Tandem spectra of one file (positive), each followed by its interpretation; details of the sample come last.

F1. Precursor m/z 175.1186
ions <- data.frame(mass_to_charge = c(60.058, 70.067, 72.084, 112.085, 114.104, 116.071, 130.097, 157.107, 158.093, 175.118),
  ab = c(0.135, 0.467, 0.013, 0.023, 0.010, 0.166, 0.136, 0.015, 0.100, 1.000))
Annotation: C6H14N4O2, seen as [M+H]+. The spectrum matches Arginine, N=C(N)NCCCC(N)C(=O)O (MSI level 2). Observed at 1.1 min.
Annotated peaks: 175.118 precursor; 158.093 C6H12N3O2+ (loss of NH3); 130.097 C5H12N3O+ (loss of CH3NO); 116.071 C5H10NO2+ (piece *CCCC(N)C(=O)O)

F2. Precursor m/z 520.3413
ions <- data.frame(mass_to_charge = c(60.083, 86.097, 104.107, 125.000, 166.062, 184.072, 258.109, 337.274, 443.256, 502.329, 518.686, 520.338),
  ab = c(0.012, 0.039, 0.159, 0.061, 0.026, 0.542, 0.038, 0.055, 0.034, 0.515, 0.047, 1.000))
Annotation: LPC 18:2, C26H50NO7P, [M+H]+; lysophosphatidylcholine by its class-specific fragments. Observed at 1.3 min.
Annotated peaks: 520.338 precursor; 502.329 C26H49NO6P+ (loss of H2O); 443.256 C23H40O6P+ (loss of C3H11NO); 337.274 C21H37O3+ (loss of C5H14NO4P); 258.109 C8H21NO6P+; 184.072 C5H15NO4P+; 166.062 C5H13NO3P+; 125.000 C2H6O4P+; 104.107 C5H14NO+; 86.097 C5H12N+

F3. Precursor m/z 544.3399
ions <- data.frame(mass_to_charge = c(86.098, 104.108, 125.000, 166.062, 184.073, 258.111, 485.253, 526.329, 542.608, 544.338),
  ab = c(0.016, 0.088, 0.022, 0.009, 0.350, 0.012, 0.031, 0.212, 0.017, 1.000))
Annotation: Fragments are those of a lysophosphatidylcholine. Mass fits LPC 20:4, C28H50NO7P, as [M+H]+. Observed at 1.4 min.
Annotated peaks: 544.338 precursor; 526.329 C28H49NO6P+ (loss of H2O); 184.073 C5H15NO4P+; 125.000 C2H6O4P+; 104.108 C5H14NO+

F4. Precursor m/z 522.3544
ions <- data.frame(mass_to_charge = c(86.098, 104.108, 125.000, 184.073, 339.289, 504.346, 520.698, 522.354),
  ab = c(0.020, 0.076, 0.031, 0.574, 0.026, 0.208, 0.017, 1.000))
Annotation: [M+H]+ of LPC 18:1, C26H52NO7P (rule-based lipid annotation). Observed at 1.7 min.
Annotated peaks: 522.354 precursor; 504.346 C26H51NO6P+ (loss of H2O); 339.289 C21H39O3+ (loss of C5H14NO4P); 184.073 C5H15NO4P+; 125.000 C2H6O4P+; 104.108 C5H14NO+

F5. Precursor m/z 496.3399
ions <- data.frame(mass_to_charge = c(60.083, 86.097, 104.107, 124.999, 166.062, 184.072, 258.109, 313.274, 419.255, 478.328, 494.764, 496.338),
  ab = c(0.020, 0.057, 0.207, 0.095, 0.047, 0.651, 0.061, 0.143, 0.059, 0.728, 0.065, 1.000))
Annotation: lysophosphatidylcholine; LPC 16:0; C24H50NO7P; [M+H]+. Observed at 1.7 min.
Annotated peaks: 496.338 precursor; 478.328 C24H49NO6P+ (loss of H2O); 419.255 C21H40O6P+ (loss of C3H11NO); 313.274 C19H37O3+ (loss of C5H14NO4P); 258.109 C8H21NO6P+; 184.072 C9H12O4+•; 166.062 C5H13NO3P+; 124.999 C2H6O4P+; 104.107 C5H14NO+; 86.097 C5H12N+

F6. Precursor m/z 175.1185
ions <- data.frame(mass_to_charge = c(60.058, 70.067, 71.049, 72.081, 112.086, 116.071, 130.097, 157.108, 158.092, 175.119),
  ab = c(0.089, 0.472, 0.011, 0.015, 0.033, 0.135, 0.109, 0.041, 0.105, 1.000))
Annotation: Neutral formula C6H14N4O2 ([M+H]+); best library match Arginine, SMILES N=C(N)NCCCC(N)C(=O)O. Class: Carboxylic acids and derivatives. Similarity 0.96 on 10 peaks. Observed at 2.0 min.
Annotated peaks: 175.119 precursor; 158.092 C6H12N3O2+ (loss of NH3); 157.108 C6H13N4O+ (loss of H2O); 130.097 C5H12N3O+ (loss of CH3NO); 116.071 C5H10NO2+ (piece *CCCC(N)C(=O)O); 72.081 C4H10N+ (loss of C2H5N3O2); 71.049 C4H7O+ (loss of C2H8N4O)

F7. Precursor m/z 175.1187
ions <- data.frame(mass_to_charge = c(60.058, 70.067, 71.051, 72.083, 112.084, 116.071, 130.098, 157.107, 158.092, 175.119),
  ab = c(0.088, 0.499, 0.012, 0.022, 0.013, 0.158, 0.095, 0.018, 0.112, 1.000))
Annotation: C6H14N4O2, seen as [M+H]+. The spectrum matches Arginine, N=C(N)NCCCC(N)C(=O)O (MSI level 2). Belongs to Carboxylic acids and derivatives. Observed at 2.8 min.
Annotated peaks: 175.119 precursor; 158.092 C6H12N3O2+ (loss of NH3); 157.107 C6H13N4O+ (loss of H2O); 130.098 C5H12N3O+ (loss of CH3NO); 116.071 C5H10NO2+ (piece *CCCC(N)C(=O)O)

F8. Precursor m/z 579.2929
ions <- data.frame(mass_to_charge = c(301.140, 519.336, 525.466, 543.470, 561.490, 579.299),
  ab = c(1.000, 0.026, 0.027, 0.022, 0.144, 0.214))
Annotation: Ion formula C32H44NaO8+; adduct and structure open. Observed at 3.2 min.
Annotated peaks: 579.299 precursor; 301.140 C16H22NaO4+

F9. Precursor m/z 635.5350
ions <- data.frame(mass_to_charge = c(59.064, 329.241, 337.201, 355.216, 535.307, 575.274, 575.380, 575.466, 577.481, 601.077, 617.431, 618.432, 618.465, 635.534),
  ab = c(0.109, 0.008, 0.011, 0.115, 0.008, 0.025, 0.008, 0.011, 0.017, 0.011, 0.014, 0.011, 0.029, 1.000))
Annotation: No annotation. Observed at 3.4 min.

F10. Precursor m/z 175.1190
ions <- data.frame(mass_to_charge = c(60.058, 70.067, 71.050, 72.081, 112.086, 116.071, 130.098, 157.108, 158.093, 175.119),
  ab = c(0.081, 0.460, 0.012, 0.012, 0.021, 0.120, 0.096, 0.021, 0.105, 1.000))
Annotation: Putatively Arginine (C6H14N4O2, [M+H]+): OC(=O)C(N)CCCNC(=N)N. Observed at 3.4 min.
Annotated peaks: 175.119 precursor; 158.093 C6H12N3O2+ (loss of NH3); 157.108 C6H13N4O+ (loss of H2O); 130.098 C5H12N3O+ (loss of CH3NO); 116.071 C5H10NO2+ (piece *CCCC(N)C(=O)O); 112.086 C5H10N3+ (loss of CH5NO2); 72.081 C4H10N+ (loss of C2H5N3O2)

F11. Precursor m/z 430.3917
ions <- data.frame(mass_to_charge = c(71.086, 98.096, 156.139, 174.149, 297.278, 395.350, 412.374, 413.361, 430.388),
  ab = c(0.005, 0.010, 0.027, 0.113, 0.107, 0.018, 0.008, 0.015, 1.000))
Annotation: C25H52NO4+; most likely C25H51NO4 as [M+H]+. No structure assigned. Likely class: Fatty Acyls. Observed at 4.3 min.
Structure candidates for C25H51NO4 [M+H]+, most likely first: CCCCCCCCCCCCCCCC(=O)OC(C)CN(CC(C)O)CC(C)O (in silico) 0.17; not listed 0.83
Annotated peaks: 430.388 precursor; 413.361 C25H49O4+ (loss of NH3); 395.350 C25H47O3+ (loss of H2O + NH3); 297.278 C19H37O2+ (loss of C6H15NO2); 174.149 C9H20NO2+; 156.139 C9H18NO+; 98.096 C6H12N+; 71.086 C5H11+

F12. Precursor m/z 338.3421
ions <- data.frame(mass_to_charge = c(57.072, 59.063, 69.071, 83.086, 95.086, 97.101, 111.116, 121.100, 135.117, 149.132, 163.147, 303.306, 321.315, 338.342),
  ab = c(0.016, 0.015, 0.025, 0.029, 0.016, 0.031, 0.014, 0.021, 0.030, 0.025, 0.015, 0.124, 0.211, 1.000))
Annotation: Lipid FA 22:1 amide (C22H43NO, [M+H]+), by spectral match. Observed at 4.6 min.
Annotated peaks: 338.342 precursor; 321.315 C22H41O+ (loss of NH3); 303.306 C22H39+ (loss of H2O + NH3); 163.147 C12H19+ (loss of C10H25NO); 149.132 C11H17+ (loss of C11H27NO); 135.117 C10H15+; 121.100 C9H13+; 111.116 C8H15+; 97.101 C7H13+; 95.086 C7H11+; 83.086 C6H11+

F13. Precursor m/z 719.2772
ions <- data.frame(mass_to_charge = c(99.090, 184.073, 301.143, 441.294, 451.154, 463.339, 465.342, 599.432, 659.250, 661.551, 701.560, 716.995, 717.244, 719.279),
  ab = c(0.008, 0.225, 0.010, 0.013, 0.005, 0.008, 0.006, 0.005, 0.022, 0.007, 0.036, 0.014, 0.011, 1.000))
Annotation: Unassigned. Observed at 4.8 min.

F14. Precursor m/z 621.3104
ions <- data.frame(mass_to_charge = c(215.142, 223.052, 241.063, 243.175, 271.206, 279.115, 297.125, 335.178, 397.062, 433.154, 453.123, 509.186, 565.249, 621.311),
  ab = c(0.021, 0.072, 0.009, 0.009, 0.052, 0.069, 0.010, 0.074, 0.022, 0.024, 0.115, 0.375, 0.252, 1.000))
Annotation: C33H51O7P2+; most likely C33H50O7P2 as [M+H]+. No structure assigned. Likely class: Benzene and substituted derivatives. Observed at 4.8 min.
Structure candidates for C33H50O7P2 [M+H]+, most likely first: CC(C)(C)c1ccc(OP2OCC3(CO2)COP(=O)(Oc2ccc(C(C)(C)C)cc2C(C)(C)C)OC3)c(C(C)(C)C)c1 0.30; CC(C)(C)c1ccc(OP2(=O)OCC3(CO2)COP(=O)(c2ccc(C(C)(C)C)cc2C(C)(C)C)OC3)c(C(C)(C)C)c1 (in silico) 0.04; not listed 0.66
Annotated peaks: 621.311 precursor; 565.249 C29H43O7P2+ (loss of C4H8); 509.186 C25H35O7P2+ (loss of C8H16); 453.123 C21H27O7P2+ (loss of C12H24); 433.154 C19H31O7P2+ (loss of C14H20); 397.062 C17H19O7P2+; 271.206 C19H27O+; 223.052 C11H12O3P+; 215.142 C15H19O+

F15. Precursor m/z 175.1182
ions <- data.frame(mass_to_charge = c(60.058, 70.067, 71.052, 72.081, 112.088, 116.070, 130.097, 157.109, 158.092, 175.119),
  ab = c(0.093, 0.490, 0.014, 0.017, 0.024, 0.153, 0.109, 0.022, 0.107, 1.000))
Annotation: C6H14N4O2, seen as [M+H]+. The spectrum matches Arginine, N=C(N)NCCCC(N)C(=O)O (MSI level 2). Observed at 5.0 min.
Annotated peaks: 175.119 precursor; 158.092 C6H12N3O2+ (loss of NH3); 157.109 C6H13N4O+ (loss of H2O); 130.097 C5H12N3O+ (loss of CH3NO); 116.070 C5H10NO2+ (piece *CCCC(N)C(=O)O); 112.088 C5H10N3+ (loss of CH5NO2); 72.081 C4H10N+ (loss of C2H5N3O2)

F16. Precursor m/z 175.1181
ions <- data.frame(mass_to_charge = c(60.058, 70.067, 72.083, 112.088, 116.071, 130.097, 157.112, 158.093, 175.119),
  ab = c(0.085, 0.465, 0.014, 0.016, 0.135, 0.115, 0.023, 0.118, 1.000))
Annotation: Arginine, C6H14N4O2, [M+H]+, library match (level 2). SMILES C(=N)(N)NCCCC(N)C(=O)O. Compound class: Organic acids and derivatives > Carboxylic acids and derivatives. Observed at 5.5 min.
Annotated peaks: 175.119 precursor; 158.093 C6H12N3O2+ (loss of NH3); 130.097 C5H12N3O+ (loss of CH3NO); 116.071 C5H10NO2+ (piece *CCCC(N)C(=O)O)

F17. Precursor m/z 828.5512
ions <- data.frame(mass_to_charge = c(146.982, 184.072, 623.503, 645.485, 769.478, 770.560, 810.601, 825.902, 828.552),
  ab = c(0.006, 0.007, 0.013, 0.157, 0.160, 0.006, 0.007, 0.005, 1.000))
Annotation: C46H80NNaO8P+; most likely C46H80NO8P as [M+Na]+. No structure assigned. Observed at 6.0 min.
Annotated peaks: 828.552 precursor; 769.478 C43H71NaO8P+ (loss of C3H9N)

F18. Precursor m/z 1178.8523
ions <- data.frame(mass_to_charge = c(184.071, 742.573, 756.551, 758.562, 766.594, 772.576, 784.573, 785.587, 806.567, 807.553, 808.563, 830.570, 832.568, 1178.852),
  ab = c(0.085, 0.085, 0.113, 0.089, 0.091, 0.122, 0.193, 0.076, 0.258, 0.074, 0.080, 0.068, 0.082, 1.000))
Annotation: No annotation. Observed at 6.6 min.

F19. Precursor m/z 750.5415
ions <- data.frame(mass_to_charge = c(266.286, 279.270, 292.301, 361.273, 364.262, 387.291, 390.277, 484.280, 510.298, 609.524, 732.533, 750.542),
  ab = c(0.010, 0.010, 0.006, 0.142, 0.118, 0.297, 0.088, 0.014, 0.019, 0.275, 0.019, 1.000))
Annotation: C43H77NO7P+; most likely C43H76NO7P as [M+H]+. No structure assigned. Observed at 6.7 min.
Annotated peaks: 750.542 precursor; 732.533 C43H75NO6P+ (loss of H2O); 609.524 C41H69O3+ (loss of C2H8NO4P); 510.298 C27H45NO6P+; 484.280 C25H43NO6P+; 387.291 C25H39O3+; 361.273 C23H37O3+

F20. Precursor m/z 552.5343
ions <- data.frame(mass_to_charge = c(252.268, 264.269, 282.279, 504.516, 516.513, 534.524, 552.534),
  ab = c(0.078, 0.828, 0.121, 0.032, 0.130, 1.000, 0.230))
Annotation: Head-group and chain ions give ceramide: Cer 18:1;O2/17:0, C35H69NO3, [M+H]+. Observed at 7.3 min.
Annotated peaks: 552.534 precursor; 534.524 C35H68NO2+ (loss of H2O); 516.513 C35H66NO+ (loss of 2 H2O); 282.279 C18H36NO+; 264.269 C18H34N+; 252.268 C17H34N+

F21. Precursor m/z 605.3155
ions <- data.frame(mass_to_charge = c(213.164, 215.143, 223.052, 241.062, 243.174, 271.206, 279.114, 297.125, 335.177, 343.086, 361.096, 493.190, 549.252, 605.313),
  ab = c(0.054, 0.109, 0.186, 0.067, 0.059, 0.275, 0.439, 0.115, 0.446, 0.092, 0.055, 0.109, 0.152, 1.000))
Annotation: Tentative: Bis (2,4-di-tert-butylphenyl) pentaerythritol diphosphite (C33H50O6P2, [M+H]+), CC(C)(C)c1ccc(OP2OCC3(CO2)COP(Oc2ccc(C(C)(C)C)cc2C(C)(C)C)OC3)c(C(C)(C)C)c1, or a close isomer. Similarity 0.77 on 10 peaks. Observed at 7.3 min.
Annotated peaks: 605.313 precursor; 335.177 C19H28O3P+; 279.114 C15H20O3P+; 271.206 C19H27O+; 243.174 C17H23O+; 223.052 C11H12O3P+; 215.143 C15H19O+; 213.164 C16H21+

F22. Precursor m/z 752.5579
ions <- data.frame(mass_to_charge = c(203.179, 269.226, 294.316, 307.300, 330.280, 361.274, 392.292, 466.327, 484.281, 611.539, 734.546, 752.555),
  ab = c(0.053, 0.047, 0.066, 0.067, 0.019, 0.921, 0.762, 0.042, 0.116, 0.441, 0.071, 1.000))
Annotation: [M+H]+ of PE O-38:5, C43H78NO7P. Observed at 7.3 min.
Annotated peaks: 752.555 precursor; 734.546 C43H77NO6P+ (loss of H2O); 611.539 C41H71O3+ (loss of C2H8NO4P); 484.281 C25H43NO6P+; 466.327 C23H49NO6P+; 361.274 C23H37O3+; 307.300 C21H39O+; 294.316 C20H40N+; 269.226 C20H29+; 203.179 C15H23+

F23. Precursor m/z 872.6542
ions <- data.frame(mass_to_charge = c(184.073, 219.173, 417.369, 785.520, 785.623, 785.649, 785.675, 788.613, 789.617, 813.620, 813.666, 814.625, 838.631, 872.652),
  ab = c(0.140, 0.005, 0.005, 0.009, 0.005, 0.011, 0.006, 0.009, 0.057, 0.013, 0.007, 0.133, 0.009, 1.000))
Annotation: Lipid: PC O-44:8 (C52H90NO7P, [M+H]+). Observed at 7.3 min.
Annotated peaks: 872.652 precursor; 814.625 C50H87O6P+•; 813.620 C50H86O6P+ (loss of C2H5NO); 789.617 C48H86O6P+ (loss of C4H5NO); 788.613 C51H83NO3P+ (loss of CH8O4); 184.073 C5H15NO4P+

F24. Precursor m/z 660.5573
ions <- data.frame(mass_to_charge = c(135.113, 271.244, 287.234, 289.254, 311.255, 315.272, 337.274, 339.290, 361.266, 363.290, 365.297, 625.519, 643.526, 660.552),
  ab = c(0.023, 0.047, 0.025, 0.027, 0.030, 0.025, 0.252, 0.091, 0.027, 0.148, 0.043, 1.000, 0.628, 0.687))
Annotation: [M+NH4]+ of DG 38:5, C41H70O5 (rule-based lipid annotation). Observed at 7.5 min.
Annotated peaks: 660.552 precursor; 643.526 C41H71O5+ (loss of NH3); 625.519 C41H69O4+ (loss of H2O + NH3); 363.290 C23H39O3+; 339.290 C21H39O3+; 337.274 C21H37O3+

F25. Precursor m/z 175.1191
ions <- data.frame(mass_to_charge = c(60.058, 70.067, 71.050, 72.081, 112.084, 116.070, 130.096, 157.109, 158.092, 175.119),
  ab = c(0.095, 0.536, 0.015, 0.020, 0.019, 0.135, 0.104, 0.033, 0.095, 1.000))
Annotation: C6H14N4O2, seen as [M+H]+. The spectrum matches Arginine, N=C(N)NCCCC(N)C(=O)O (MSI level 2). (Organic acids and derivatives > Carboxylic acids and derivatives). Observed at 7.6 min.
Annotated peaks: 175.119 precursor; 158.092 C6H12N3O2+ (loss of NH3); 157.109 C6H13N4O+ (loss of H2O); 116.070 C5H10NO2+ (piece *CCCC(N)C(=O)O); 72.081 C4H10N+ (loss of C2H5N3O2)

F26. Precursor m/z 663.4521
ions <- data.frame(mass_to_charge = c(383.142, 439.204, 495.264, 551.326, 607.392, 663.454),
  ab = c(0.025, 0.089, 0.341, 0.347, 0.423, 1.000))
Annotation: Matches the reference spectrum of Tris(2,4-di-tert-butylphenyl)phosphate. Formula C42H63O4P, ion [M+H]+, structure CC(C)(C)c1ccc(OP(=O)(Oc2ccc(C(C)(C)C)cc2C(C)(C)C)Oc2ccc(C(C)(C)C)cc2C(C)(C)C)c(C(C)(C)C)c1. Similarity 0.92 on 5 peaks. Observed at 7.7 min.
Annotated peaks: 663.454 precursor; 607.392 C38H56O4P+ (loss of C4H8); 551.326 C34H48O4P+ (loss of C8H16); 495.264 C30H40O4P+ (loss of C12H24); 439.204 C26H32O4P+; 383.142 C22H24O4P+

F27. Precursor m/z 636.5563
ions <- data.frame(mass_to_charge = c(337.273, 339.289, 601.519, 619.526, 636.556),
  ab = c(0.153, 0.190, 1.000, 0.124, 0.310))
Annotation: C39H74NO5+; most likely C39H70O5 as [M+NH4]+. No structure assigned. Likely class: Glycerolipids. Observed at 7.8 min.
Annotated peaks: 636.556 precursor; 619.526 C39H71O5+ (loss of NH3); 601.519 C39H69O4+ (loss of H2O + NH3); 339.289 C21H39O3+; 337.273 C21H37O3+

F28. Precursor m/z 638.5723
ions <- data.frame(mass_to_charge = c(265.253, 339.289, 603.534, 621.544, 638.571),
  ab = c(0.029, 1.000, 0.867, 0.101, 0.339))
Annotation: Level 3: DG 18:1_18:1 | C39H72O5 | [M+NH4]+. Observed at 8.0 min.
Annotated peaks: 638.571 precursor; 621.544 C39H73O5+ (loss of NH3); 603.534 C39H71O4+ (loss of H2O + NH3); 339.289 C21H39O3+

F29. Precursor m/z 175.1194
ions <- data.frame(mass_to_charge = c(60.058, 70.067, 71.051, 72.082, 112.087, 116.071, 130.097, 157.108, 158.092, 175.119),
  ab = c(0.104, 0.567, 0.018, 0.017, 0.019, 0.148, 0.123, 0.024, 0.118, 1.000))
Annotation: Arginine, C6H14N4O2, [M+H]+, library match (level 2). SMILES N=C(N)NCCCC(N)C(=O)O. Belongs to Organic acids and derivatives / Carboxylic acids and derivatives. Observed at 8.1 min.
Annotated peaks: 175.119 precursor; 158.092 C6H12N3O2+ (loss of NH3); 157.108 C6H13N4O+ (loss of H2O); 130.097 C5H12N3O+ (loss of CH3NO); 116.071 C5H10NO2+ (piece *CCCC(N)C(=O)O); 112.087 C5H10N3+ (loss of CH5NO2)

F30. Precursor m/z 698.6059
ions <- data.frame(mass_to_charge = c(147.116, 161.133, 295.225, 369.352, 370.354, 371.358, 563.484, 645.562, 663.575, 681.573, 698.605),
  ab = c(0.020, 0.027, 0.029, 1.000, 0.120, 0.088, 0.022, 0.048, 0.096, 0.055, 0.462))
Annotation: C45H80NO4+; most likely C45H76O4 as [M+NH4]+. No structure assigned. Likely class: Steroids and steroid derivatives. Observed at 8.8 min.
Annotated peaks: 698.605 precursor; 663.575 C45H75O3+ (loss of H2O + NH3); 645.562 C45H73O2+ (loss of 2 H2O + NH3); 369.352 C27H45+

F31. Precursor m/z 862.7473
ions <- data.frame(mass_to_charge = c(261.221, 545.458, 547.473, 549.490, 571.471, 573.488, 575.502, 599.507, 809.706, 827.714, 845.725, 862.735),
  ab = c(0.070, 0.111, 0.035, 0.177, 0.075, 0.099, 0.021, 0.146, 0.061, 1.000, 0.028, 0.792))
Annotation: C53H100NO7+; most likely C53H96O7 as [M+NH4]+. No structure assigned. Observed at 8.9 min.
Annotated peaks: 827.714 C53H95O6+ (loss of H2O + NH3); 809.706 C53H93O5+ (loss of 2 H2O + NH3); 573.488 C37H65O4+; 549.490 C35H65O4+; 545.458 C35H61O4+; 261.221 C18H29O+

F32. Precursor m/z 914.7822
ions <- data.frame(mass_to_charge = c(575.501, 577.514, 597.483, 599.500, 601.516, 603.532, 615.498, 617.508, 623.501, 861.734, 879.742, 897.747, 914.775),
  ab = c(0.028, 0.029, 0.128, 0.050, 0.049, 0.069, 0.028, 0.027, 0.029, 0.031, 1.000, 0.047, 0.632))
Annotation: C57H104NO7+; most likely C57H100O7 as [M+NH4]+. No structure assigned. Likely class: Glycerolipids. Observed at 9.2 min.
Annotated peaks: 914.775 precursor; 879.742 C57H99O6+ (loss of H2O + NH3); 603.532 C39H71O4+; 601.516 C39H69O4+; 599.500 C39H67O4+

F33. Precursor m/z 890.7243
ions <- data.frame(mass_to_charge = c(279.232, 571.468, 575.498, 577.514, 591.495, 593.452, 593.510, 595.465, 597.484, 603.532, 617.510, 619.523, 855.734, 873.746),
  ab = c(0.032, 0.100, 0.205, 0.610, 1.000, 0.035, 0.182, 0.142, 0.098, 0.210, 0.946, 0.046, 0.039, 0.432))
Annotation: Tentative composition C57H96NO6+. Observed at 9.5 min.
Annotated peaks: 617.510 C39H69O5+; 603.532 C39H71O4+; 597.484 C39H65O4+; 593.510 C37H69O5+; 591.495 C37H67O5+; 571.468 C37H63O4+

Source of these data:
Run type: pooled QC
Method: QTOF positive mode
Data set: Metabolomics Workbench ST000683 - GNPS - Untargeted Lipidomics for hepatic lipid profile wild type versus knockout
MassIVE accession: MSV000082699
